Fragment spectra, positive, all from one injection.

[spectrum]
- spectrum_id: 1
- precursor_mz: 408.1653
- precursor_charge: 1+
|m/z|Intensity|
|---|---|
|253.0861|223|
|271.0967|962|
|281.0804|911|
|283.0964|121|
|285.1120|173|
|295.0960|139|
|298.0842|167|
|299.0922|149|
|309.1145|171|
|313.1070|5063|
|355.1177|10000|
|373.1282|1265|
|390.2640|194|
Ion C20H26NO8+, likely [M+NH4]+ of C20H22O8; structure open. (p = 0.98). Retention 3.6 min.
Peak assignments: 373.1282 C20H21O7+ (loss of H2O + NH3); 355.1177 C20H19O6+ (loss of 2 H2O + NH3); 313.1070 C18H17O5+ (loss of C2H9NO3); 281.0804 C17H13O4+; 271.0967 C16H15O4+
Chance of each structure for C20H22O8 [M+NH4]+: 19% COc1cc(CCC(=O)O)cc(-c2cc(CCC(=O)O)cc(OC)c2O)c1O; 81% something else

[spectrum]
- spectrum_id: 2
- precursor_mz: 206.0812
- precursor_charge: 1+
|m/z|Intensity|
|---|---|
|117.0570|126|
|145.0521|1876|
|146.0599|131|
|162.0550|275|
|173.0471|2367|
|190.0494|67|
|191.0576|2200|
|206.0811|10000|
Ion C11H12NO3+, likely [M+H]+ of C11H11NO3; structure open. (p = 0.97). Retention 3.6 min.
Peak assignments: 206.0811 C11H12NO3+ (precursor); 191.0576 C10H9NO3+•; 173.0471 C10H7NO2+•; 162.0550 C9H8NO2+ (loss of C2H4O); 146.0599 C9H8NO+ (loss of C2H4O2); 145.0521 C9H7NO+•

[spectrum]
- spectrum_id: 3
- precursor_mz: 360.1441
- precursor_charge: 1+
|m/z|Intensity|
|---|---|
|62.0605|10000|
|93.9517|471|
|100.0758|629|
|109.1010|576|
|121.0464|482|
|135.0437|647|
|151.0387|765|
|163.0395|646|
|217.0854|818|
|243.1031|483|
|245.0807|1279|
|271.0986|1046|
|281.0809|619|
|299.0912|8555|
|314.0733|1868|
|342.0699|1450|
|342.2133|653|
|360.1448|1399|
Composition C19H22NO6+; not identified further. Another ion of the same compound would help confirm this. (p = 0.95). Retention 3.7 min.
Peak assignments: 360.1448 C19H22NO6+ (precursor); 299.0912 C17H15O5+ (loss of C2H7NO); 281.0809 C17H13O4+ (loss of C2H9NO2); 271.0986 C19H13NO+•; 245.0807 C14H13O4+; 217.0854 C13H13O3+; 163.0395 C9H7O3+; 151.0387 C8H7O3+; 135.0437 C8H7O2+; 109.1010 C8H13+

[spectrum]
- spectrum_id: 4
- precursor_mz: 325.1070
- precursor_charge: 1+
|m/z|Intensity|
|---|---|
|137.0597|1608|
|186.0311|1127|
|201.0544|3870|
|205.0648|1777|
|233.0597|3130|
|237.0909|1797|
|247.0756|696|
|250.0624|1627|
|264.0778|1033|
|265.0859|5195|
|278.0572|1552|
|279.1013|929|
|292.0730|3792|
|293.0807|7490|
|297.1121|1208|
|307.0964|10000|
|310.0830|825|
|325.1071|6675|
Composition C19H17O5+; not identified further. (p = 1.00). Retention 3.7 min.
Peak assignments: 325.1071 C19H17O5+ (precursor); 307.0964 C19H15O4+ (loss of H2O); 297.1121 C18H17O4+ (loss of CO); 293.0807 C18H13O4+ (loss of CH4O); 292.0730 C18H12O4+•; 279.1013 C18H15O3+ (loss of CH2O2); 278.0572 C17H10O4+•; 265.0859 C17H13O3+ (loss of C2H4O2); 264.0778 C17H12O3+•; 250.0624 C16H10O3+•; 247.0756 C17H11O2+ (loss of C2H6O3); 237.0909 C16H13O2+ (loss of C3H4O3); 233.0597 C16H9O2+ (loss of C3H8O3); 205.0648 C15H9O+; 201.0544 C12H9O3+; 186.0311 C11H6O3+•; 137.0597 C8H9O2+

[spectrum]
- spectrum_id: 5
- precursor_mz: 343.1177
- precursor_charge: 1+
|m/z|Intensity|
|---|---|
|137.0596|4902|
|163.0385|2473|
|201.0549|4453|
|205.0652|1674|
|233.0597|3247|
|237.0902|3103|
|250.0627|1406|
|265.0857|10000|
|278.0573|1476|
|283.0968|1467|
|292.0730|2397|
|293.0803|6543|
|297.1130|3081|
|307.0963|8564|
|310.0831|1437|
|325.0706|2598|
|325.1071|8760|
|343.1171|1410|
Composition C19H19O6+; not identified further. (p = 1.00). Retention 3.8 min.
Peak assignments: 343.1171 C19H19O6+ (precursor); 325.1071 C19H17O5+ (loss of H2O); 310.0831 C18H14O5+•; 307.0963 C19H15O4+ (loss of 2 H2O); 297.1130 C18H17O4+ (loss of CH2O2); 293.0803 C18H13O4+ (loss of CH6O2); 292.0730 C18H12O4+•; 283.0968 C17H15O4+ (loss of C2H4O2); 278.0573 C17H10O4+•; 265.0857 C17H13O3+ (loss of C2H6O3); 250.0627 C16H10O3+•; 237.0902 C16H13O2+; 233.0597 C16H9O2+; 205.0652 C15H9O+; 201.0549 C12H9O3+; 163.0385 C9H7O3+; 137.0596 C8H9O2+

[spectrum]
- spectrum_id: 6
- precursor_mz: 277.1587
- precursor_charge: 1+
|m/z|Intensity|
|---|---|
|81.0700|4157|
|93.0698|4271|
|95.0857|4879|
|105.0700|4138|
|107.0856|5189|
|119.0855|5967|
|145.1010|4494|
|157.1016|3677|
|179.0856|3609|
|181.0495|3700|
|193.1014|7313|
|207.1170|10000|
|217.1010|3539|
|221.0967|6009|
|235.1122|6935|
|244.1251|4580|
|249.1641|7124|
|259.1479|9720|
Composition C20H21O+; not identified further. (p = 0.91). Retention 3.8 min.
Peak assignments: 259.1479 C20H19+ (loss of H2O); 249.1641 C19H21+ (loss of CO); 244.1251 C19H16+•; 235.1122 C17H15O+ (loss of C3H6); 221.0967 C16H13O+ (loss of C4H8); 217.1010 C17H13+ (loss of C3H8O); 207.1170 C16H15+ (loss of C4H6O); 193.1014 C15H13+ (loss of C5H8O); 179.0856 C14H11+ (loss of C6H10O); 157.1016 C12H13+; 119.0855 C9H11+; 107.0856 C8H11+; 105.0700 C8H9+; 95.0857 C7H11+; 93.0698 C7H9+; 81.0700 C6H9+

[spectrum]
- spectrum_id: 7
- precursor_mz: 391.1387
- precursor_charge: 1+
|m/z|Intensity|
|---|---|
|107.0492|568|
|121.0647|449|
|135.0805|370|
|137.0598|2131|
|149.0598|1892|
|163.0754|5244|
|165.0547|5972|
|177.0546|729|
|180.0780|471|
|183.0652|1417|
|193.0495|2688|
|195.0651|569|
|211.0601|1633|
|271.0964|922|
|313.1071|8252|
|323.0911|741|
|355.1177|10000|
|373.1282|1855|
Ion C20H23O8+, likely [M+H]+ of C20H22O8; structure open. (p = 0.75). Retention 3.8 min.
Peak assignments: 373.1282 C20H21O7+ (loss of H2O); 355.1177 C20H19O6+ (loss of 2 H2O); 323.0911 C19H15O5+ (loss of CH8O3); 313.1071 C18H17O5+ (loss of C2H6O3); 271.0964 C16H15O4+; 211.0601 C10H11O5+; 195.0651 C10H11O4+; 193.0495 C10H9O4+; 183.0652 C9H11O4+; 177.0546 C10H9O3+; 165.0547 C9H9O3+; 163.0754 C10H11O2+; 149.0598 C9H9O2+; 137.0598 C8H9O2+; 121.0647 C8H9O+; 107.0492 C7H7O+

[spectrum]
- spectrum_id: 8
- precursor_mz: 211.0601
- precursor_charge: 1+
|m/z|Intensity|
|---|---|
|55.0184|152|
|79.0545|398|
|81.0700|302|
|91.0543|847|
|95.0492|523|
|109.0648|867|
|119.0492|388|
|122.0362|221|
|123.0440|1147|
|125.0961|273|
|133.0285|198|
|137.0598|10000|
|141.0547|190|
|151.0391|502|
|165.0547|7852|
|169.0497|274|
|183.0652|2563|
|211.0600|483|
Composition C10H11O5+; not identified further. (p = 0.92). Retention 3.8 min.
Peak assignments: 211.0600 C10H11O5+ (precursor); 183.0652 C9H11O4+ (loss of CO); 165.0547 C9H9O3+ (loss of CH2O2); 151.0391 C8H7O3+ (loss of C2H4O2); 137.0598 C8H9O2+ (loss of C2H2O3); 123.0440 C7H7O2+ (loss of C3H4O3); 109.0648 C7H9O+; 95.0492 C6H7O+; 91.0543 C7H7+

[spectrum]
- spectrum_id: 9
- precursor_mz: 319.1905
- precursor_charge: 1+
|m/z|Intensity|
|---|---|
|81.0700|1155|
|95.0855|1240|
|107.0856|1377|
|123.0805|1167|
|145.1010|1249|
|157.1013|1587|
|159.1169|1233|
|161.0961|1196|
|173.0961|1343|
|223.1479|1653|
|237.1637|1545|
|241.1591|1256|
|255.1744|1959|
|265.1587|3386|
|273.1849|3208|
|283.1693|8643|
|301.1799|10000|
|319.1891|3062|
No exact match. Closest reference: 14-Hydroxy-Parthenolide, C=C1C(=O)OC2C1CCC(CO)=CCCC1(C)OC21 ([M+H]+ 265.1434), shifted by +54.0470 (+C4H6). Ion C19H27O4+, neutral C19H26O4. Treat the relationship as a lead only. Retention 3.8 min.
Peak assignments: 319.1891 C19H27O4+ (precursor); 301.1799 C19H25O3+ (loss of H2O); 283.1693 C19H23O2+ (loss of 2 H2O); 273.1849 C18H25O2+ (loss of CH2O2); 265.1587 C19H21O+ (loss of 3 H2O); 255.1744 C18H23O+ (loss of CH2O2 + H2O); 241.1591 C17H21O+ (loss of C2H6O3); 237.1637 C18H21+ (loss of CH6O4); 223.1479 C17H19+ (loss of C2H8O4); 173.0961 C12H13O+; 161.0961 C11H13O+; 157.1013 C12H13+; 107.0856 C8H11+; 81.0700 C6H9+

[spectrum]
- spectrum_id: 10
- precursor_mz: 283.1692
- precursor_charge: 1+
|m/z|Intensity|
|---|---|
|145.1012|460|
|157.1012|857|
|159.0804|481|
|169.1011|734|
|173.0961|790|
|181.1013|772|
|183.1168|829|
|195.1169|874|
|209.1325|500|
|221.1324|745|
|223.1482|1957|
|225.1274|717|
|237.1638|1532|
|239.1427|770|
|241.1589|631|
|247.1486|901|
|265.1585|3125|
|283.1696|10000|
Composition C19H23O2+; not identified further. (p = 1.00) Possibly an in-source product of scan 9. Retention 3.9 min.
Peak assignments: 283.1696 C19H23O2+ (precursor); 265.1585 C19H21O+ (loss of H2O); 247.1486 C19H19+ (loss of 2 H2O); 241.1589 C17H21O+ (loss of C2H2O); 239.1427 C17H19O+ (loss of C2H4O); 237.1638 C18H21+ (loss of CH2O2); 225.1274 C16H17O+ (loss of C3H6O); 223.1482 C17H19+ (loss of C2H4O2); 221.1324 C17H17+ (loss of C2H6O2); 209.1325 C16H17+ (loss of C3H6O2); 195.1169 C15H15+ (loss of C4H8O2); 183.1168 C14H15+; 181.1013 C14H13+; 173.0961 C12H13O+; 169.1011 C13H13+; 159.0804 C11H11O+; 157.1012 C12H13+

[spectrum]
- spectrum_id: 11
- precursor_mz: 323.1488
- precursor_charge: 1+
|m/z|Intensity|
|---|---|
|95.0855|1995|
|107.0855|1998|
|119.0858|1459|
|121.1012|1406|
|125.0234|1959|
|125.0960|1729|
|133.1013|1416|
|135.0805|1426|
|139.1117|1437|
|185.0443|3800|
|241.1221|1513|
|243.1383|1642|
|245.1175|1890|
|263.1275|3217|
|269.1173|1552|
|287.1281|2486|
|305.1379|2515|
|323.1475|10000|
Composition C17H23O6+; not identified further. (p = 0.99). Retention 3.9 min.
Peak assignments: 323.1475 C17H23O6+ (precursor); 305.1379 C17H21O5+ (loss of H2O); 287.1281 C17H19O4+ (loss of 2 H2O); 269.1173 C17H17O3+ (loss of 3 H2O); 263.1275 C15H19O4+ (loss of C2H4O2); 245.1175 C15H17O3+ (loss of C2H6O3); 243.1383 C16H19O2+ (loss of CH4O4); 241.1221 C16H17O2+ (loss of CH6O4); 185.0443 C8H9O5+; 139.1117 C9H15O+; 135.0805 C9H11O+; 125.0960 C8H13O+; 125.0234 C6H5O3+; 119.0858 C9H11+; 107.0855 C8H11+; 95.0855 C7H11+

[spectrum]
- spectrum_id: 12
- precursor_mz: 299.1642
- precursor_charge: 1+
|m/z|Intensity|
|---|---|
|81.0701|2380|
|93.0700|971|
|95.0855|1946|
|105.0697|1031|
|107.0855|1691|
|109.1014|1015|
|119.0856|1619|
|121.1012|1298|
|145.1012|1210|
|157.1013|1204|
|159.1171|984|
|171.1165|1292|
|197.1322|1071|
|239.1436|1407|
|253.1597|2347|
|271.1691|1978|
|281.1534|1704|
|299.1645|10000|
Composition C19H23O3+; not identified further. (p = 0.99). Retention 3.9 min.
Peak assignments: 299.1645 C19H23O3+ (precursor); 281.1534 C19H21O2+ (loss of H2O); 271.1691 C18H23O2+ (loss of CO); 253.1597 C18H21O+ (loss of CH2O2); 239.1436 C17H19O+ (loss of C2H4O2); 197.1322 C15H17+; 171.1165 C13H15+; 157.1013 C12H13+; 119.0856 C9H11+; 109.1014 C8H13+; 107.0855 C8H11+; 105.0697 C8H9+; 95.0855 C7H11+; 93.0700 C7H9+; 81.0701 C6H9+

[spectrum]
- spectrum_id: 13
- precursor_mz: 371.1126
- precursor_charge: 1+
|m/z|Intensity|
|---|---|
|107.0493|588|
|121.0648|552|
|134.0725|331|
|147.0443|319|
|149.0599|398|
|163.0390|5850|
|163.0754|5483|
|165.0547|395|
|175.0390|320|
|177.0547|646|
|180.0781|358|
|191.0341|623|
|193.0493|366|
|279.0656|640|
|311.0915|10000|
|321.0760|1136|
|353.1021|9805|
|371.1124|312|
Ion C20H19O7+, likely [M+H]+ of C20H18O7; structure open. (p = 0.99). Retention 3.9 min.
Peak assignments: 371.1124 C20H19O7+ (precursor); 353.1021 C20H17O6+ (loss of H2O); 321.0760 C19H13O5+ (loss of CH6O2); 311.0915 C18H15O5+ (loss of C2H4O2); 279.0656 C17H11O4+ (loss of C3H8O3); 191.0341 C10H7O4+; 177.0547 C10H9O3+; 163.0754 C10H11O2+; 163.0390 C9H7O3+; 121.0648 C8H9O+; 107.0493 C7H7O+

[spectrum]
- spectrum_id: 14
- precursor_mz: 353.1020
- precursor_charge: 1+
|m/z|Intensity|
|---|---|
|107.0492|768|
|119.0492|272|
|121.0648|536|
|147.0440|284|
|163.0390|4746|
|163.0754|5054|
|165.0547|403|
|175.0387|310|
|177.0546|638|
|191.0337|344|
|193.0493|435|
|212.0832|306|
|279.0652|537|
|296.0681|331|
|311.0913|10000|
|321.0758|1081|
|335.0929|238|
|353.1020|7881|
Composition C20H17O6+; not identified further. (p = 0.98). Retention 3.9 min.
Peak assignments: 353.1020 C20H17O6+ (precursor); 321.0758 C19H13O5+ (loss of CH4O); 311.0913 C18H15O5+ (loss of C2H2O); 279.0652 C17H11O4+ (loss of C3H6O2); 193.0493 C10H9O4+; 177.0546 C10H9O3+; 165.0547 C9H9O3+; 163.0754 C10H11O2+; 163.0390 C9H7O3+; 121.0648 C8H9O+; 107.0492 C7H7O+

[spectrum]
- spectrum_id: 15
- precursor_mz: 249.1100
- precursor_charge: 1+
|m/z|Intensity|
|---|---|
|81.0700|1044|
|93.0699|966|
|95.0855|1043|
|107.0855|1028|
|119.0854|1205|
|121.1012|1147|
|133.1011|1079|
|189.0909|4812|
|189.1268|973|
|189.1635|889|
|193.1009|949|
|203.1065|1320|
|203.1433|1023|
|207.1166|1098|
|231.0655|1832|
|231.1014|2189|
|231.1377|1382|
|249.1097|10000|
Composition C12H18NaO4+; not identified further. Another ion of the same compound would help confirm this. (p = 0.98). Retention 4.0 min.
Peak assignments: 249.1097 C12H18NaO4+ (precursor); 189.0909 C12H13O2+ (loss of H5NaO2); 119.0854 C9H11+; 107.0855 C8H11+; 95.0855 C7H11+; 93.0699 C7H9+; 81.0700 C6H9+

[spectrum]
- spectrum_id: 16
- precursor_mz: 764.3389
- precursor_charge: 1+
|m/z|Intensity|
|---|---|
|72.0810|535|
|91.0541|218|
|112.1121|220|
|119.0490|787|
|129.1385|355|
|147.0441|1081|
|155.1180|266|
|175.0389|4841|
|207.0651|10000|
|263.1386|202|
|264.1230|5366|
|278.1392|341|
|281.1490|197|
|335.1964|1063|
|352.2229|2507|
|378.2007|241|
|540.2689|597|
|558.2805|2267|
Ion C40H50N3O12+, likely [M+H]+ of C40H49N3O12; structure open. Class: Cinnamic acids and derivatives. (p = 0.95). Retention 4.0 min.
Peak assignments: 558.2805 C29H40N3O8+; 540.2689 C29H38N3O7+; 352.2229 C18H30N3O4+; 335.1964 C18H27N2O4+; 264.1230 C14H18NO4+; 207.0651 C11H11O4+; 175.0389 C10H7O3+; 147.0441 C9H7O2+; 119.0490 C8H7O+; 72.0810 C4H10N+
Chance of each structure for C40H49N3O12 [M+H]+: 19% COc1cc(C=CC(=O)NCCCCN(CCCNC(=O)C=Cc2cc(OC)c(O)c(OC)c2)C(=O)C=Cc2cc(OC)c(O)c(OC)c2)cc(OC)c1O (in silico); 81% something else

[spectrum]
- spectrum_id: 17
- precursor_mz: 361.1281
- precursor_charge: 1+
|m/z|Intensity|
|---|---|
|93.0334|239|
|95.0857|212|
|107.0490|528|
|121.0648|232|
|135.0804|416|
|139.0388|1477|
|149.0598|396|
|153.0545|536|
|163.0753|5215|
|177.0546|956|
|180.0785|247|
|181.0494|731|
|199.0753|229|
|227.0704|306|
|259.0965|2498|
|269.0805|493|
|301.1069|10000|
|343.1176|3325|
Ion C19H21O7+, likely [M+H]+ of C19H20O7; structure open. (p = 0.85). Retention 4.1 min.
Peak assignments: 343.1176 C19H19O6+ (loss of H2O); 301.1069 C17H17O5+ (loss of C2H4O2); 269.0805 C16H13O4+ (loss of C3H8O3); 259.0965 C15H15O4+; 181.0494 C9H9O4+; 177.0546 C10H9O3+; 163.0753 C10H11O2+; 153.0545 C8H9O3+; 139.0388 C7H7O3+; 135.0804 C9H11O+; 107.0490 C7H7O+

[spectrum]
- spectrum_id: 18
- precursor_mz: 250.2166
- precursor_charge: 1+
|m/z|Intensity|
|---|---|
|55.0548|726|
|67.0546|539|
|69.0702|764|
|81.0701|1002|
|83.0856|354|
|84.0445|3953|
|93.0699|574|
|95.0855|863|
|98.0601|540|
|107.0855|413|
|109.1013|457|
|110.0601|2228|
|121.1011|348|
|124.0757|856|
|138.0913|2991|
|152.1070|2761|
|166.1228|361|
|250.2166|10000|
Composition C16H28NO+; not identified further. (p = 0.91). Retention 4.2 min.
Peak assignments: 250.2166 C16H28NO+ (precursor); 166.1228 C10H16NO+ (loss of C6H12); 152.1070 C9H14NO+ (loss of C7H14); 138.0913 C8H12NO+; 124.0757 C7H10NO+; 110.0601 C6H8NO+; 109.1013 C8H13+; 107.0855 C8H11+; 98.0601 C5H8NO+; 95.0855 C7H11+; 93.0699 C7H9+; 84.0445 C4H6NO+; 83.0856 C6H11+; 81.0701 C6H9+; 69.0702 C5H9+; 67.0546 C5H7+; 55.0548 C4H7+

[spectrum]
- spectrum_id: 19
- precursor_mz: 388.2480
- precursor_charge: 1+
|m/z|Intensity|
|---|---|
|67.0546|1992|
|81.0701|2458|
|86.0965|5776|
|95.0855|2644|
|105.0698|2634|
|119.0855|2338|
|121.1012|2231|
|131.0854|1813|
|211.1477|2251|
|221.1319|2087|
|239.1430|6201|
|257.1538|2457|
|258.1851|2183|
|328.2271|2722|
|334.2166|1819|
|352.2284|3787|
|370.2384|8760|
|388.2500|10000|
Composition C23H34NO4+; not identified further. (p = 0.99). Retention 4.2 min.
Peak assignments: 388.2500 C23H34NO4+ (precursor); 370.2384 C23H32NO3+ (loss of H2O); 334.2166 C23H28NO+ (loss of 3 H2O); 328.2271 C21H30NO2+ (loss of C2H4O2); 258.1851 C17H24NO+; 257.1538 C17H21O2+; 239.1430 C17H19O+; 211.1477 C16H19+; 131.0854 C10H11+; 119.0855 C9H11+; 105.0698 C8H9+; 95.0855 C7H11+; 86.0965 C5H12N+; 81.0701 C6H9+; 67.0546 C5H7+

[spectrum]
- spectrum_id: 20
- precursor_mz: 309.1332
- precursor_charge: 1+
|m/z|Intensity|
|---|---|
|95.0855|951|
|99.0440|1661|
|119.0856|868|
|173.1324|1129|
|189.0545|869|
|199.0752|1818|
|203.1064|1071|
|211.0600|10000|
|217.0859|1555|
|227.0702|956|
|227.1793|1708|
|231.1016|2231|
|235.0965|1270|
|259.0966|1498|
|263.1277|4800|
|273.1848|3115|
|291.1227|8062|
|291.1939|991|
Ion formula probably C16H21O6+. (p = 0.63). Retention 4.2 min.
Peak assignments: 291.1227 C16H19O5+ (loss of H2O); 263.1277 C15H19O4+ (loss of CH2O2); 259.0966 C15H15O4+ (loss of CH6O2); 235.0965 C13H15O4+ (loss of C3H6O2); 231.1016 C14H15O3+ (loss of C2H6O3); 227.0702 C14H11O3+ (loss of C2H10O3); 217.0859 C13H13O3+ (loss of C3H8O3); 211.0600 C10H11O5+ (loss of C6H10O); 203.1064 C13H15O2+; 199.0752 C13H11O2+; 189.0545 C11H9O3+; 173.1324 C13H17+; 119.0856 C9H11+; 99.0440 C5H7O2+; 95.0855 C7H11+

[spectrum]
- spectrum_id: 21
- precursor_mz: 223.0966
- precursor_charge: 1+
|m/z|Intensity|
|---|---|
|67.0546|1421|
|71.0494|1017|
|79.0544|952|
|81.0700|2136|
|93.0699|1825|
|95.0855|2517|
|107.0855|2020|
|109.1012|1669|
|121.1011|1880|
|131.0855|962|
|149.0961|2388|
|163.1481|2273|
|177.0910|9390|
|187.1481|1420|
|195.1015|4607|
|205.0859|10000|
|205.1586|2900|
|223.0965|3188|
Ion C12H15O4+, likely [M+H]+ of C12H14O4; structure open. (p = 0.84). Retention 4.2 min.
Peak assignments: 223.0965 C12H15O4+ (precursor); 205.0859 C12H13O3+ (loss of H2O); 195.1015 C11H15O3+ (loss of CO); 177.0910 C11H13O2+ (loss of CH2O2); 149.0961 C10H13O+ (loss of C2H2O3); 131.0855 C10H11+ (loss of C2H4O4); 109.1012 C8H13+; 107.0855 C8H11+; 95.0855 C7H11+; 93.0699 C7H9+; 81.0700 C6H9+; 79.0544 C6H7+; 71.0494 C4H7O+; 67.0546 C5H7+

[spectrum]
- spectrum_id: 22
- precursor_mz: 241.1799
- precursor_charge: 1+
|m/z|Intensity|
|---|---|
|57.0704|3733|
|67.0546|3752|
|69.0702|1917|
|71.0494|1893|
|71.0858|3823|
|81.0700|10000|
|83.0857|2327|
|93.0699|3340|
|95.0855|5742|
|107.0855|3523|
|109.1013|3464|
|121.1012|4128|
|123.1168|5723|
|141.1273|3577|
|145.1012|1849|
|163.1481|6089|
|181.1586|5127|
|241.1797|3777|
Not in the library, but it fragments like FA 18:2;O offset by -56.0626 = -C4H8. So [M+H]+ of C14H24O3. The link is tentative. Retention 4.2 min.
Peak assignments: 241.1797 C14H25O3+ (precursor); 163.1481 C12H19+ (loss of C2H6O3); 123.1168 C9H15+; 109.1013 C8H13+; 107.0855 C8H11+; 95.0855 C7H11+; 93.0699 C7H9+; 83.0857 C6H11+; 81.0700 C6H9+; 71.0858 C5H11+; 71.0494 C4H7O+; 69.0702 C5H9+; 67.0546 C5H7+; 57.0704 C4H9+

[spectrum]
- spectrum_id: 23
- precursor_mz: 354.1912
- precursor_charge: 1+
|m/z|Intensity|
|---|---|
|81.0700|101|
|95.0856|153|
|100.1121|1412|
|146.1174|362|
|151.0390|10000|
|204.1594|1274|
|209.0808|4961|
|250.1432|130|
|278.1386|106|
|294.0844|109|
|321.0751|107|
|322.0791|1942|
Ion formula probably C18H28NO6+. (p = 0.76). Retention 4.3 min.
Peak assignments: 209.0808 C11H13O4+; 204.1594 C10H22NO3+; 151.0390 C8H7O3+; 100.1121 C6H14N+

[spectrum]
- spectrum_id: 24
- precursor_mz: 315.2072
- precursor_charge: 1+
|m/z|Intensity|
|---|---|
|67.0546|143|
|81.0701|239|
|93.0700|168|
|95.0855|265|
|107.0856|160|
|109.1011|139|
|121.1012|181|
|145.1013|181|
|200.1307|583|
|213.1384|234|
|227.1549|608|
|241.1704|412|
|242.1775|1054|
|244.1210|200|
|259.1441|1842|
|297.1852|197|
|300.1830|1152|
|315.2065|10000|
Composition C19H27N2O2+; not identified further. (p = 0.99). Retention 4.3 min.
Peak assignments: 315.2065 C19H27N2O2+ (precursor); 300.1830 C18H24N2O2+•; 259.1441 C15H19N2O2+ (loss of C4H8); 244.1210 C14H16N2O2+•; 242.1775 C16H22N2+•; 241.1704 C16H21N2+ (loss of C3H6O2); 227.1549 C15H19N2+ (loss of C4H8O2); 213.1384 C14H17N2+; 200.1307 C13H16N2+•; 109.1011 C8H13+; 107.0856 C8H11+; 95.0855 C7H11+; 93.0700 C7H9+; 81.0701 C6H9+; 67.0546 C5H7+

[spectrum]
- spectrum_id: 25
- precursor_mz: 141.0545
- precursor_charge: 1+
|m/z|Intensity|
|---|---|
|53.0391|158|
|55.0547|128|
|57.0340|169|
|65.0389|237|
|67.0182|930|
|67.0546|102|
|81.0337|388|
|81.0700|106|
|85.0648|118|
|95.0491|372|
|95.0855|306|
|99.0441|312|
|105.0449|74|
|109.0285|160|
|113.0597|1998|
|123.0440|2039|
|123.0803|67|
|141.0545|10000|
Level 3: related to the [M+H]+ ion of 4-Hydroxy-6-methyl-2-pyrone, Cc1cc(O)cc(=O)o1, with +CH2 (+14.0157 Da). Ion C7H9O3+, neutral C7H8O3. Treat the relationship as a lead only. Retention 4.4 min.
Peak assignments: 141.0545 C7H9O3+ (precursor); 123.0440 C7H7O2+ (loss of H2O); 113.0597 C6H9O2+ (loss of CO); 109.0285 C6H5O2+ (loss of CH4O); 99.0441 C5H7O2+ (loss of C2H2O); 95.0491 C6H7O+ (loss of CH2O2); 85.0648 C5H9O+ (loss of C2O2); 81.0337 C5H5O+ (loss of C2H4O2); 67.0546 C5H7+ (loss of C2H2O3); 67.0182 C4H3O+ (loss of C3H6O2); 53.0391 C4H5+ (loss of C3H4O3)

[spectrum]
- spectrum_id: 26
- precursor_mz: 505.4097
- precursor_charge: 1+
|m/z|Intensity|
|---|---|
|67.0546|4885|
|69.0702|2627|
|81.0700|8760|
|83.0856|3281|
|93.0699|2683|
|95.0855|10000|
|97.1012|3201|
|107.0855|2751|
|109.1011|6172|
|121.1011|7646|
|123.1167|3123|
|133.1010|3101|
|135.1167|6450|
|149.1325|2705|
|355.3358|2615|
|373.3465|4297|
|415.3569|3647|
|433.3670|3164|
Ion C28H57O7+, likely [M+H]+ of C28H56O7; structure open. (p = 0.99). Retention 4.4 min.
Peak assignments: 433.3670 C28H49O3+ (loss of H8O4); 415.3569 C28H47O2+ (loss of H10O5); 373.3465 C26H45O+; 355.3358 C26H43+; 149.1325 C11H17+; 123.1167 C9H15+; 109.1011 C8H13+; 107.0855 C8H11+; 97.1012 C7H13+; 95.0855 C7H11+; 93.0699 C7H9+; 83.0856 C6H11+; 81.0700 C6H9+; 69.0702 C5H9+; 67.0546 C5H7+

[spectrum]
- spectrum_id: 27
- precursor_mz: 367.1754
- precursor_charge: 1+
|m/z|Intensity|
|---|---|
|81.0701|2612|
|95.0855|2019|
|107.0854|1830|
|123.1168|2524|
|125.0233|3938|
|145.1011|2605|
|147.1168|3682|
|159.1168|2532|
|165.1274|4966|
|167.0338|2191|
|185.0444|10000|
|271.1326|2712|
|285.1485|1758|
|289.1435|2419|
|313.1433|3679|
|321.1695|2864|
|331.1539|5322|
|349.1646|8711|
Composition C19H27O7+; not identified further. (p = 1.00). Retention 4.4 min.
Peak assignments: 349.1646 C19H25O6+ (loss of H2O); 331.1539 C19H23O5+ (loss of 2 H2O); 321.1695 C18H25O5+ (loss of CH2O2); 313.1433 C19H21O4+ (loss of 3 H2O); 289.1435 C17H21O4+ (loss of C2H6O3); 285.1485 C18H21O3+ (loss of CH6O4); 271.1326 C17H19O3+ (loss of C2H8O4); 185.0444 C8H9O5+; 167.0338 C8H7O4+; 165.1274 C11H17O+; 147.1168 C11H15+; 125.0233 C6H5O3+; 123.1168 C9H15+; 107.0854 C8H11+; 95.0855 C7H11+; 81.0701 C6H9+

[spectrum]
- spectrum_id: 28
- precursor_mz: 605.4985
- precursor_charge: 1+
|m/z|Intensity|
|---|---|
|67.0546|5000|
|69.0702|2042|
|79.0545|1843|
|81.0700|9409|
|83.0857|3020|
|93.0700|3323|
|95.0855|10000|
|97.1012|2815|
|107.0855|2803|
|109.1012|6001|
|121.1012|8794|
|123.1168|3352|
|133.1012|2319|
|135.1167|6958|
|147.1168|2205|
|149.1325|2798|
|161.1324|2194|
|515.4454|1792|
Ion C34H69O8+, likely [M+H]+ of C34H68O8; structure open. (p = 0.93). Retention 4.5 min.
Peak assignments: 515.4454 C34H59O3+ (loss of H10O5); 161.1324 C12H17+; 149.1325 C11H17+; 147.1168 C11H15+; 123.1168 C9H15+; 109.1012 C8H13+; 107.0855 C8H11+; 97.1012 C7H13+; 95.0855 C7H11+; 93.0700 C7H9+; 83.0857 C6H11+; 81.0700 C6H9+; 79.0545 C6H7+; 69.0702 C5H9+; 67.0546 C5H7+

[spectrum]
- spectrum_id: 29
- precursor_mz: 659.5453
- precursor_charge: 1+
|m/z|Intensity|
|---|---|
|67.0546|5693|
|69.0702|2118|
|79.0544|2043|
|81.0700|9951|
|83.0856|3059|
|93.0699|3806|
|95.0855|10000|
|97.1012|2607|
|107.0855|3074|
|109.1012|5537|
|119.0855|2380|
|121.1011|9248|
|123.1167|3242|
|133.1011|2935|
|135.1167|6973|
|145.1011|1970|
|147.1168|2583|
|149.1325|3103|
Formula only (level 4): C38H74O8, [M+H]+. Retention 4.5 min.
Peak assignments: 149.1325 C11H17+; 147.1168 C11H15+; 123.1167 C9H15+; 119.0855 C9H11+; 109.1012 C8H13+; 107.0855 C8H11+; 97.1012 C7H13+; 95.0855 C7H11+; 93.0699 C7H9+; 83.0856 C6H11+; 81.0700 C6H9+; 79.0544 C6H7+; 69.0702 C5H9+; 67.0546 C5H7+

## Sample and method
Source given for the study: environmental samples
MS platform: Q Exactive
Study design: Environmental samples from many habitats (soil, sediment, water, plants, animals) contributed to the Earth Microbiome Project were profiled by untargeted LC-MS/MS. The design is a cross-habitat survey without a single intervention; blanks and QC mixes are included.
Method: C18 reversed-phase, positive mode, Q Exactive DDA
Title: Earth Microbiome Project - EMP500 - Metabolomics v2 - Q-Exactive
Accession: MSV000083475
